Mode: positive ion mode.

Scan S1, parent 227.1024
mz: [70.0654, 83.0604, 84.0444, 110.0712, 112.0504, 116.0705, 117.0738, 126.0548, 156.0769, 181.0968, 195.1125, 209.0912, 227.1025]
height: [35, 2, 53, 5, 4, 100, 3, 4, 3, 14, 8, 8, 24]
ann: ["C4H8N+ pyrrolinium (proline/pyrrolidine immonium)", null, "C4H6NO+ (*C1CCC(=O)N1)", null, null, "C5H10NO2+", null, null, null, "C9H13N2O2+ (loss of CH2O2)", null, "C10H13N2O3+ (loss of H2O)", "C10H15N2O4+ precursor"]
-> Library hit: PyroGlu-Pro; C10H14N2O4; [M+H]+; C1CC(C(=O)N2CCCC2C(=O)O)NC1=O. Isomers are not excluded. Belongs to Carboxylic acids and derivatives. RT = 22 s

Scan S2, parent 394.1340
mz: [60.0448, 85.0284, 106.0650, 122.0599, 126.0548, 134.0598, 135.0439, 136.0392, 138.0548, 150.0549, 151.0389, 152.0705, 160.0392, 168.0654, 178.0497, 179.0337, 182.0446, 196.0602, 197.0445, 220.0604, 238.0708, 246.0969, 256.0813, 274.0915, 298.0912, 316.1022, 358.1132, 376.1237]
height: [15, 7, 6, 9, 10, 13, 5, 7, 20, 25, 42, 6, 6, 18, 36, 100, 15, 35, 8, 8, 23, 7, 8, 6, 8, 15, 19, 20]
ann: ["C2H6NO+", "C4H5O2+", "C7H8N+", "C7H8NO+", "C6H8NO2+", "C8H8NO+", "C8H7O2+", "C7H6NO2+", "C7H8NO2+", "C8H8NO2+", "C8H7O3+", "C8H10NO2+", "C9H6NO2+", "C8H10NO3+", "C9H8NO3+", "C9H7O4+", "C8H8NO4+", "C9H10NO4+", "C9H9O5+", null, null, "C10H16NO6+", "C11H14NO6+", "C11H16NO7+", "C13H16NO7+ (loss of C2H8O4)", "C13H18NO8+ (loss of C2H6O3)", "C15H20NO9+ (loss of 2 H2O)", "C15H22NO10+ (loss of H2O)"]
-> Composition C15H24NO11+; not identified further. Estimated probability 1.00. RT = 24 s

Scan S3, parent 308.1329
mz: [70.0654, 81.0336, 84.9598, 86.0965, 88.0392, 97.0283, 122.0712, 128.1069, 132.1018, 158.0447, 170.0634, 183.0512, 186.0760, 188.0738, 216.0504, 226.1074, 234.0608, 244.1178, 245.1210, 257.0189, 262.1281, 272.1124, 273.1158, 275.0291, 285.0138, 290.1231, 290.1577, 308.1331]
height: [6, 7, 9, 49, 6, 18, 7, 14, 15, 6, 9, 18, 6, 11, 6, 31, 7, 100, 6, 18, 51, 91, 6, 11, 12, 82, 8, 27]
ann: ["C4H8N+", "C5H5O+", null, "C5H12N+", "C3H6NO2+", "C5H5O2+", null, "C7H14NO+", "C6H14NO2+", "C6H8NO4+", null, null, "C8H12NO4+", null, null, "C11H16NO4+ (loss of CH6O4)", "C8H12NO7+ (loss of C4H10O)", "C11H18NO5+ (loss of CH2O2 + H2O)", null, null, "C11H20NO6+ (loss of CH2O2)", "C12H18NO6+ (loss of 2 H2O)", null, null, null, "C12H20NO7+ (loss of H2O)", null, "C12H22NO8+ precursor"]
-> Ion C12H22NO8+, likely [M+H]+ of C12H21NO8; structure open. Class: Carboxylic acids and derivatives. Estimated probability 0.96. RT = 25 s.
Possible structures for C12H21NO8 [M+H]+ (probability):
CC(C)CC(NC(=O)C1OC(O)C(O)C(O)C1O)C(=O)O (in silico) (10%)
none of these (90%)

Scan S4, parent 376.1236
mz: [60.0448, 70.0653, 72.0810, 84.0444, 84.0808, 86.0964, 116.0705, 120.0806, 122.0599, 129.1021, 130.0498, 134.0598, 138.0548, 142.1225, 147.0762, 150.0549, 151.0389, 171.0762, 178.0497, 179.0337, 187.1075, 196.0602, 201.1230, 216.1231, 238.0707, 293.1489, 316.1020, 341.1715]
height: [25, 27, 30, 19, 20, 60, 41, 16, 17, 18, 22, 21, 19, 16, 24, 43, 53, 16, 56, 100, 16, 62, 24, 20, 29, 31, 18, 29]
ann: ["C2H6NO+", "C4H8N+", "C4H10N+", "C4H6NO+", "C5H10N+", "C5H12N+", "C5H10NO2+", "C8H10N+", "C7H8NO+", null, "C5H8NO3+", "C8H8NO+", "C7H8NO2+", "C8H16NO+", null, "C8H8NO2+", "C8H7O3+", null, "C9H8NO3+", "C9H7O4+", null, "C9H10NO4+", null, "C10H18NO4+", "C11H12NO5+", null, "C13H18NO8+ (loss of C2H4O2)", null]
-> Composition C15H22NO10+; not identified further. Estimated probability 1.00. RT = 25 s

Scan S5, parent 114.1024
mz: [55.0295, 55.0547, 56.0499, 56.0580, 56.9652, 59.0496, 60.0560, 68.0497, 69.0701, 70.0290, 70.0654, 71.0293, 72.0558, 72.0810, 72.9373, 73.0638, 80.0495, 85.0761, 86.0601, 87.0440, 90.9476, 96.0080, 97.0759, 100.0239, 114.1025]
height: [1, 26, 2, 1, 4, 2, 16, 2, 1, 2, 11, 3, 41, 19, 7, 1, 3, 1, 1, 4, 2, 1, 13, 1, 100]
ann: [null, "C4H7+ (loss of CH5N3)", "C3H6N+ (loss of C2H6N2)", null, null, null, null, "C4H6N+ (loss of CH6N2)", null, null, "C4H8N+ (loss of CH4N2)", null, null, "C4H10N+ (loss of CH2N2)", null, null, null, null, null, null, null, null, "C5H9N2+ (loss of NH3)", null, "C5H12N3+ precursor"]
-> Ion C5H12N3+, likely [M+H]+ of C5H11N3; structure open. Estimated probability 0.90. RT = 26 s.
Possible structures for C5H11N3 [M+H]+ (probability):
2-but-3-enylguanidine, C=CCCN=C(N)N (5%)
pyrrolidine-1-carboximidamide, N=C(N)N1CCCC1 (5%)
4,5,6,7-tetrahydro-1H-1,3-diazepin-2-amine, NC1=NCCCCN1 (3%)
none of these (87%)

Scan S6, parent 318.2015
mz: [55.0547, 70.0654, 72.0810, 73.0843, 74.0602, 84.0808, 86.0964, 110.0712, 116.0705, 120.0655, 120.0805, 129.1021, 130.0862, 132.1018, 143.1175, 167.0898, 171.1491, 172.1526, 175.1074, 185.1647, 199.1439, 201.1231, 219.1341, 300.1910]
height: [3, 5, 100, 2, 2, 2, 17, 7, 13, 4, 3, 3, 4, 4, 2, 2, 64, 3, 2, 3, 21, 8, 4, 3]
ann: [null, "C4H8N+", "C4H10N+", null, null, null, "C5H12N+", "C5H8N3+", "C5H10NO2+", "C4H10NO3+", null, null, "C6H12NO2+", "C6H14NO2+", null, null, "C9H19N2O+", null, null, null, "C10H19N2O2+", "C9H17N2O3+", null, null]
-> Ion C14H28N3O5+, likely [M+H]+ of C14H27N3O5; structure open. Estimated probability 0.95. RT = 26 s

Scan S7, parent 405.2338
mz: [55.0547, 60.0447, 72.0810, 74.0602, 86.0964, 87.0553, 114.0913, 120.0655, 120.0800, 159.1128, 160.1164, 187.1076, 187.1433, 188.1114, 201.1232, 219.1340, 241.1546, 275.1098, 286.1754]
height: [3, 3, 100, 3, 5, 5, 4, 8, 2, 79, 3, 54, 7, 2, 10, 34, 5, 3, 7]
ann: [null, null, "C4H10N+", null, "C5H12N+", "C3H7N2O+", "C6H12NO+", "C4H10NO3+", null, "C7H15N2O2+", null, "C8H15N2O3+", "C9H19N2O2+", null, "C9H17N2O3+", "C9H19N2O4+", "C12H21N2O3+", null, "C13H24N3O4+"]
-> Ion C17H33N4O7+, likely [M+H]+ of C17H32N4O7; structure open. Class: Polypeptides. Estimated probability 0.99. RT = 29 s

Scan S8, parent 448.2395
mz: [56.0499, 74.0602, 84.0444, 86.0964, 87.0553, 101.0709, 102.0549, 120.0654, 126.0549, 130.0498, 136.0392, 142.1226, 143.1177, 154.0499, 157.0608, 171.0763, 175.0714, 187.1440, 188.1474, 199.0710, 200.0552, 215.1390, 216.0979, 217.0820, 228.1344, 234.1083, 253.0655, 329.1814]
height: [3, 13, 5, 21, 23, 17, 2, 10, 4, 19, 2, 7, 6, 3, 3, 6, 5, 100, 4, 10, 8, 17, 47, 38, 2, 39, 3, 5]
ann: [null, "C3H8NO+", "C4H6NO+", "C5H12N+", "C3H7N2O+", "C4H9N2O+", null, "C4H10NO3+", "C6H8NO2+", "C5H8NO3+", null, "C8H16NO+", "C7H15N2O+", null, null, "C7H11N2O3+", "C6H11N2O4+", "C9H19N2O2+", null, "C8H11N2O4+", "C8H10NO5+", "C10H19N2O3+", "C8H14N3O4+", "C8H13N2O5+", null, "C8H16N3O5+", null, "C14H25N4O5+"]
-> Ion C18H34N5O8+, likely [M+H]+ of C18H33N5O8; structure open. Class: Polypeptides. Estimated probability 0.94. RT = 32 s.
Possible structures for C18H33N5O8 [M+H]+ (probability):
CCC(C)C(NC(=O)C(N)C(C)O)C(=O)NC(CC(N)=O)C(=O)NC(C(=O)O)C(C)O (in silico) (7%)
CC(C)CC(NC(=O)C(N)C(C)O)C(=O)NC(CC(N)=O)C(=O)NC(C(=O)O)C(C)O (in silico) (4%)
none of these (89%)

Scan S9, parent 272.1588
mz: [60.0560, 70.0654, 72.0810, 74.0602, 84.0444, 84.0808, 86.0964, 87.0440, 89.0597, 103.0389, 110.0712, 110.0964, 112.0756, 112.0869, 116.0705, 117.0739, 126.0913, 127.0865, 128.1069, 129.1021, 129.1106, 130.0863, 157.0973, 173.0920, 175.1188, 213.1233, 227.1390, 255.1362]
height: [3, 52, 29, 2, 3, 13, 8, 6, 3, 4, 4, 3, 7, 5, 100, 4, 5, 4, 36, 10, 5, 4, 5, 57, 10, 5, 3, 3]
ann: [null, "C4H8N+", "C4H10N+", null, null, "C5H10N+", "C5H12N+", "C4H7O2+", null, "C4H7O3+", "C5H8N3+", null, "C6H10NO+", "C5H10N3+", "C5H10NO2+", null, "C7H12NO+", "C6H11N2O+", "C7H14NO+", "C6H13N2O+", null, "C6H12NO2+", "C7H13N2O2+", "C7H13N2O3+ (loss of C5H9NO)", null, "C10H17N2O3+ (loss of C2H5NO)", null, null]
-> Composition C12H22N3O4+; not identified further. Estimated probability 1.00. RT = 32 s

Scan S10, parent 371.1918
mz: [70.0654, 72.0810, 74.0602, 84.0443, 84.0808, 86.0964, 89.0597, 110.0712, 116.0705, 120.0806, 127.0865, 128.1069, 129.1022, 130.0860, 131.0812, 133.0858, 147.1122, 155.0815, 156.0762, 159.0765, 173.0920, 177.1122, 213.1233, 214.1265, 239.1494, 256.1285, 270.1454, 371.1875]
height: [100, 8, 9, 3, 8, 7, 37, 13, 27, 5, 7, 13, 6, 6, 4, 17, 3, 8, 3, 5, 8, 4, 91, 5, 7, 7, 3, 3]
ann: ["C4H8N+", "C4H10N+", "C3H8NO+", null, "C5H10N+", "C5H12N+", "C4H9O2+", "C5H8N3+", "C5H10NO2+", "C8H10N+", "C6H11N2O+", "C7H14NO+", "C6H13N2O+", "C6H12NO2+", null, null, null, "C7H11N2O2+", null, "C6H11N2O3+", "C7H13N2O3+", null, "C10H17N2O3+", null, "C11H19N4O2+", "C11H18N3O4+", null, null]
-> Ion C16H27N4O6+, likely [M+H]+ of C16H26N4O6; structure open. Estimated probability 0.99. RT = 33 s.
Possible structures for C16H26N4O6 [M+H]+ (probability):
CC(O)C(N)C(=O)NCC(=O)N1CCCC1C(=O)N1CCCC1C(=O)O (in silico) (12%)
none of these (88%)

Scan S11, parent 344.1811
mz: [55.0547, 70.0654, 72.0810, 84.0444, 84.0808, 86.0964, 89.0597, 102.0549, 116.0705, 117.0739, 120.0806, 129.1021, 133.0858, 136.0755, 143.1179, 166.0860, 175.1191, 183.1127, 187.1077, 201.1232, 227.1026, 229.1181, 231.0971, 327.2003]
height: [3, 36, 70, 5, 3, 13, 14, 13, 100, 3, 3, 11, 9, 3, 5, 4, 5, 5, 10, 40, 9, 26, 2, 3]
ann: [null, "C4H8N+", "C4H10N+", "C4H6NO+", null, "C5H12N+", "C4H9O2+", "C4H8NO2+", "C5H10NO2+", null, null, "C6H13N2O+", null, null, "C7H15N2O+", null, null, "C9H15N2O2+", "C8H15N2O3+", "C9H17N2O3+", "C10H15N2O4+", "C10H17N2O4+", null, null]
-> Ion C15H26N3O6+, likely [M+H]+ of C15H25N3O6; structure open. Class: Carboxylic acids and derivatives. Estimated probability 0.97. RT = 33 s.
Possible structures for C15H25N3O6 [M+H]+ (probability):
Val-Glu-Pro, CC(C)C(N)C(=O)NC(CCC(=O)O)C(=O)N1CCCC1C(=O)O (38%)
Glu-Val-Pro, CC(C)C(NC(=O)C(N)CCC(=O)O)C(=O)N1CCCC1C(=O)O (11%)
none of these (51%)

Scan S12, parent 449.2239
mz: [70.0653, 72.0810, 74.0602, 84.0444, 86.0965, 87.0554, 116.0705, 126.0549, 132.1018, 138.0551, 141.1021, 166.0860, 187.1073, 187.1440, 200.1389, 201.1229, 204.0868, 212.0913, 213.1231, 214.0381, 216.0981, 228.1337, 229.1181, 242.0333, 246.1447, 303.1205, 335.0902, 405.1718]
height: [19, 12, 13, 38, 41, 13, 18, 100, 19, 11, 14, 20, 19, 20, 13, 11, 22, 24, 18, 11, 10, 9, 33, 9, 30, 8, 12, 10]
ann: ["C4H8N+", "C4H10N+", "C3H8NO+", "C4H6NO+", "C5H12N+", "C3H7N2O+", "C5H10NO2+", "C6H8NO2+", "C6H14NO2+", "C7H8NO2+", "C7H13N2O+", "C9H12NO2+", "C8H15N2O3+", "C9H19N2O2+", "C9H18N3O2+", "C9H17N2O3+", "C8H14NO5+", "C10H14NO4+", "C10H17N2O3+", "C11H6N2O3+•", "C8H14N3O4+", "C10H18N3O3+", "C10H17N2O4+", null, "C10H20N3O4+", null, null, "C16H27N3O9+•"]
-> Ion C18H33N4O9+, likely [M+H]+ of C18H32N4O9; structure open. Estimated probability 0.92. RT = 39 s.
Possible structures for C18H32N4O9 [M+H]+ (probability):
CC(=O)NC1C(NC(=O)CC(N)C(=O)NC(CC(C)C)C(=O)O)OC(CO)C(O)C1O (in silico) (10%)
CCC(C)C(NC(=O)C(N)CC(=O)NC1OC(CO)C(O)C(O)C1NC(C)=O)C(=O)O (in silico) (3%)
none of these (87%)

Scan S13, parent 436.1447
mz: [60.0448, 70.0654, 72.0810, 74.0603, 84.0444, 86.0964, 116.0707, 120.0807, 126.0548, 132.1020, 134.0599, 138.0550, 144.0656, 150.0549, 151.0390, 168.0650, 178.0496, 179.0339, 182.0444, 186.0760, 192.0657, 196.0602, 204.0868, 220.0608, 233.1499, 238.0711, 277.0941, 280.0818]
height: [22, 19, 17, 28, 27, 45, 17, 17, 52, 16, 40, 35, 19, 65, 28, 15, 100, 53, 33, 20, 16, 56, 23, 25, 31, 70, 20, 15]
ann: ["C2H6NO+", "C4H8N+", "C4H10N+", "C3H8NO+", "C4H6NO+", "C5H12N+", "C5H10NO2+", "C8H10N+", "C6H8NO2+", "C6H14NO2+", "C8H8NO+", "C7H8NO2+", "C6H10NO3+", "C8H8NO2+", "C8H7O3+", "C8H10NO3+", "C9H8NO3+", "C9H7O4+", "C8H8NO4+", "C8H12NO4+", "C10H10NO3+", "C9H10NO4+", "C8H14NO5+", "C11H10NO4+", null, "C11H12NO5+", "C14H15NO5+•", null]
-> Composition C17H26NO12+; not identified further. Estimated probability 1.00. RT = 42 s

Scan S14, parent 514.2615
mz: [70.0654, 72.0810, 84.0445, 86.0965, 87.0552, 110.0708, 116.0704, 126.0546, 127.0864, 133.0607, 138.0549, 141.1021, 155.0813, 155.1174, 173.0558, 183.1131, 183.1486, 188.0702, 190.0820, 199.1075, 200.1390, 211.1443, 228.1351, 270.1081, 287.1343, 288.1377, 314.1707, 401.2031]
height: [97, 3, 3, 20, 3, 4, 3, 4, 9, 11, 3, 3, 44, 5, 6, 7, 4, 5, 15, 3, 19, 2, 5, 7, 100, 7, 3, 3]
ann: ["C4H8N+", null, null, "C5H12N+", null, null, null, "C6H8NO2+", "C6H11N2O+", "C4H9N2O3+", null, null, "C7H11N2O2+", "C8H15N2O+", "C6H9N2O4+", "C9H15N2O2+", "C10H19N2O+", "C11H10NO2+", "C6H12N3O4+", null, "C9H18N3O2+", null, "C10H18N3O3+", "C11H16N3O5+", "C11H19N4O5+", null, null, null]
-> Ion C21H36N7O8+, likely [M+H]+ of C21H35N7O8; structure open. Class: Polypeptides. Estimated probability 0.99. RT = 44 s

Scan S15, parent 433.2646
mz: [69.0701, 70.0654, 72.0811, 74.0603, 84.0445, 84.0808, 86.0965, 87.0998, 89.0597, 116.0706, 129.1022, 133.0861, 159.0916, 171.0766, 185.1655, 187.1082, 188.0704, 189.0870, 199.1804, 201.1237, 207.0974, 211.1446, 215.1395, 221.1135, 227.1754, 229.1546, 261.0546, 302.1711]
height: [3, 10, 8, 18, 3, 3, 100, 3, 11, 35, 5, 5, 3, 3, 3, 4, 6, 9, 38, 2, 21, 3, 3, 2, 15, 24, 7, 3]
ann: [null, "C4H8N+", "C4H10N+", "C3H8NO+", null, null, "C5H12N+", null, "C4H9O2+", "C5H10NO2+", "C6H13N2O+", null, null, null, null, null, "C11H10NO2+", "C7H13N2O4+", "C11H23N2O+", null, "C7H15N2O5+", null, null, null, "C12H23N2O2+", "C11H21N2O3+", null, null]
-> Ion C19H37N4O7+, likely [M+H]+ of C19H36N4O7; structure open. Class: Polypeptides. Estimated probability 0.99. RT = 54 s

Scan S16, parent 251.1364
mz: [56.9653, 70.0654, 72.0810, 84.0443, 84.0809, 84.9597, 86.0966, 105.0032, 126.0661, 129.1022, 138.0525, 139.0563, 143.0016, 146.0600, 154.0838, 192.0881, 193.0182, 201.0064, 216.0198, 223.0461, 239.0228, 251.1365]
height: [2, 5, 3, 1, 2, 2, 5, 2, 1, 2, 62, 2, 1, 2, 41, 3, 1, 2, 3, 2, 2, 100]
ann: [null, "C4H8N+", "C4H10N+", null, null, null, "C5H12N+", null, null, null, "C5H9NNaO2+", null, null, null, "C6H13NNaO2+ (loss of C5H7NO)", null, null, null, null, null, null, "C11H20N2NaO3+ precursor"]
-> Ion C11H20N2NaO3+, likely [M+Na]+ of C11H20N2O3; structure open. Estimated probability 0.94. RT = 54 s.
Possible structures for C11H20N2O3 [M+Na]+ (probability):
H-Ile-Pro-OH, CCC(C)C(N)C(=O)N1CCCC1C(=O)O (12%)
Leucylproline, CC(C)CC(N)C(=O)N1CCCC1C(=O)O (11%)
none of these (77%)

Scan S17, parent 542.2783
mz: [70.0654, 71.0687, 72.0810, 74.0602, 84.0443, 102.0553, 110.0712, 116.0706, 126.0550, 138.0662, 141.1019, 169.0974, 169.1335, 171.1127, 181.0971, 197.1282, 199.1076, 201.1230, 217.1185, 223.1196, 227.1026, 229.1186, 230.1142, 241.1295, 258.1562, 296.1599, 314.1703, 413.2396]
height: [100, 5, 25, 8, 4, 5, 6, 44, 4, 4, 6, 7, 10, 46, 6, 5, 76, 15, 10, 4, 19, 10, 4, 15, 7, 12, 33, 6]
ann: ["C4H8N+", null, "C4H10N+", "C3H8NO+", "C4H6NO+", "C4H8NO2+", "C5H8N3+", "C5H10NO2+", "C6H8NO2+", null, "C7H13N2O+", "C8H13N2O2+", "C9H17N2O+", "C8H15N2O2+", "C9H13N2O2+", "C10H17N2O2+", "C9H15N2O3+", "C9H17N2O3+", "C9H17N2O4+", "C10H15N4O2+", "C10H15N2O4+", "C10H17N2O4+", "C9H16N3O4+", "C10H17N4O3+", "C10H20N5O3+", "C14H22N3O4+", "C14H24N3O5+", "C19H33N4O6+"]
-> Ion C24H40N5O9+, likely [M+H]+ of C24H39N5O9; structure open. Estimated probability 0.98. RT = 58 s

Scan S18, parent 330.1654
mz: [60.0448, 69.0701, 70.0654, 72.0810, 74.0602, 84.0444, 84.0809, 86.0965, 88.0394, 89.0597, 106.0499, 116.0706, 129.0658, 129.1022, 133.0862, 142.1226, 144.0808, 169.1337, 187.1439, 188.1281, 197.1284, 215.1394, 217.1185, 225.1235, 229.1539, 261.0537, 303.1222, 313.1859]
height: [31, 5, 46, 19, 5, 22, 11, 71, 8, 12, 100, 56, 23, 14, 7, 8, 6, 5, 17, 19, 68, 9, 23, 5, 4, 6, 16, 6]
ann: ["C2H6NO+", "C5H9+", "C4H8N+", "C4H10N+", "C3H8NO+", "C4H6NO+", "C5H10N+", "C5H12N+", "C3H6NO2+", "C4H9O2+", "C3H8NO3+", "C5H10NO2+", "C5H9N2O2+", "C6H13N2O+", null, "C8H16NO+", "C10H10N+", "C9H17N2O+", "C9H19N2O2+", "C9H18NO3+", "C10H17N2O2+", "C10H19N2O3+", "C9H17N2O4+", "C11H17N2O3+", "C11H21N2O3+", null, null, null]
-> Composition C14H24N3O6+; not identified further. Estimated probability 1.00. RT = 58 s

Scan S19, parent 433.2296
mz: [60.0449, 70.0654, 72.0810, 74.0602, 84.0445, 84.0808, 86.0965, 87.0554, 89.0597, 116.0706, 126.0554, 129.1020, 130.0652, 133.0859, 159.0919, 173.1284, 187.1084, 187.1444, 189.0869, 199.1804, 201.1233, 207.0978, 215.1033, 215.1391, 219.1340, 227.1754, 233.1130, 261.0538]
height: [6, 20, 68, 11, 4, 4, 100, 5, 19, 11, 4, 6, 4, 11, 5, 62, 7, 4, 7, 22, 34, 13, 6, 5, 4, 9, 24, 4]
ann: ["C2H6NO+", "C4H8N+", "C4H10N+", "C3H8NO+", "C4H6NO+", "C5H10N+", "C5H12N+", "C3H7N2O+", "C4H9O2+", "C5H10NO2+", null, "C6H13N2O+", null, null, "C10H11N2+", "C8H17N2O2+", "C8H15N2O3+", "C9H19N2O2+", "C7H13N2O4+", "C11H23N2O+", "C9H17N2O3+", "C7H15N2O5+", "C9H15N2O4+", "C10H19N2O3+", "C9H19N2O4+", "C12H23N2O2+", "C9H17N2O5+", null]
-> Ion C18H33N4O8+, likely [M+H]+ of C18H32N4O8; structure open. Estimated probability 0.98. RT = 65 s

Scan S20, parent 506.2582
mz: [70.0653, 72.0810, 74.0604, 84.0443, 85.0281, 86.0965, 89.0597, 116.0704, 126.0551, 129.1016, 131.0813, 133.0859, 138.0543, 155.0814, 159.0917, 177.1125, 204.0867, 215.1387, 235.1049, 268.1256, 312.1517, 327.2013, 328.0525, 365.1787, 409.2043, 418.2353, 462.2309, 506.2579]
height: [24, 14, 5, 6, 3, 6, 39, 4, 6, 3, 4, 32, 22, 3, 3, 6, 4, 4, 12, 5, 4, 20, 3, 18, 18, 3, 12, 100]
ann: ["C4H8N+", "C4H10N+", "C3H8NO+", "C4H6NO+", "C4H5O2+", "C5H12N+", "C4H9O2+", "C5H10NO2+", "C6H8NO2+", "C6H13N2O+", "C5H11N2O2+", null, "C7H8NO2+", "C7H11N2O2+", "C10H11N2+", null, "C8H14NO5+", "C10H19N2O3+", "C10H16N2NaO3+", null, null, null, null, "C15H26N4NaO5+", "C17H30N4NaO6+ (loss of C5H7NO)", "C22H32N3O5+ (loss of H5N2NaO2)", "C20H33N5NaO6+ (loss of C2H4O)", "C22H37N5NaO7+ precursor"]
-> Ion C22H37N5NaO7+, likely [M+Na]+ of C22H37N5O7; structure open. Estimated probability 0.96. RT = 73 s

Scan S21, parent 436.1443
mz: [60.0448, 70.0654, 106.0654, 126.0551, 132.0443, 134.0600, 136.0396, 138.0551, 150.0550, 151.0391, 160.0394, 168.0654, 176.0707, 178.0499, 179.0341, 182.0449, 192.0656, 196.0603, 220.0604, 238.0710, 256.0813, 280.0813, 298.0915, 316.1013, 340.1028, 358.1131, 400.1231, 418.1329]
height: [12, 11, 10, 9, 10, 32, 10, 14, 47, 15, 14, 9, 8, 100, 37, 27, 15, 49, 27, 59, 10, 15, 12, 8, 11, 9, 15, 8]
ann: ["C2H6NO+", "C4H8N+", "C7H8N+", "C6H8NO2+", "C8H6NO+", "C8H8NO+", "C7H6NO2+", "C7H8NO2+", "C8H8NO2+", "C8H7O3+", "C9H6NO2+", "C8H10NO3+", "C10H10NO2+", "C9H8NO3+", "C9H7O4+", "C8H8NO4+", "C10H10NO3+", "C9H10NO4+", "C11H10NO4+", "C11H12NO5+", "C11H14NO6+", null, "C13H16NO7+", "C13H18NO8+", "C15H18NO8+ (loss of C2H8O4)", "C15H20NO9+ (loss of C2H6O3)", "C17H22NO10+ (loss of 2 H2O)", "C17H24NO11+ (loss of H2O)"]
-> Composition C17H26NO12+; not identified further. Estimated probability 1.00. RT = 73 s

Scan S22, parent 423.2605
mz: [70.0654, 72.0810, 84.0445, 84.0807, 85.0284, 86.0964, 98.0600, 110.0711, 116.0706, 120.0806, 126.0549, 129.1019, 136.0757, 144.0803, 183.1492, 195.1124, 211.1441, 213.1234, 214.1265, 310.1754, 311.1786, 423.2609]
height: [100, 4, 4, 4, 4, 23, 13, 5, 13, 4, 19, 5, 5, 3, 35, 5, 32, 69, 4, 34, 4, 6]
ann: ["C4H8N+", "C4H10N+", "C4H6NO+", "C5H10N+", null, "C5H12N+", "C5H8NO+", "C5H8N3+", "C5H10NO2+", "C8H10N+", "C6H8NO2+", "C6H13N2O+", "C8H10NO+", null, "C10H19N2O+", "C10H15N2O2+", "C11H19N2O2+", "C10H17N2O3+", null, "C15H24N3O4+", null, "C21H35N4O5+ precursor"]
-> Ion C21H35N4O5+, likely [M+H]+ of C21H34N4O5; structure open. Class: Polypeptides. Estimated probability 0.99. RT = 77 s.
Possible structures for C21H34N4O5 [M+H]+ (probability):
CC(C)CC(N)C(=O)N1CCCC1C(=O)N1CCCC1C(=O)N1CCCC1C(=O)O (in silico) (12%)
CCC(C)C(N)C(=O)N1CCCC1C(=O)N1CCCC1C(=O)N1CCCC1C(=O)O (in silico) (9%)
none of these (79%)

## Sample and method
Organism: Homo sapiens
MS platform: Q Exactive
Study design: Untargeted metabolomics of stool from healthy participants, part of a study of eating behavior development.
Extract: ethanol-water (9:1)
Material: stool
Method: C18 RP-UHPLC, Q Exactive, positive mode
Clinical group: healthy
Data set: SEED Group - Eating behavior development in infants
Keywords: Metabolomics
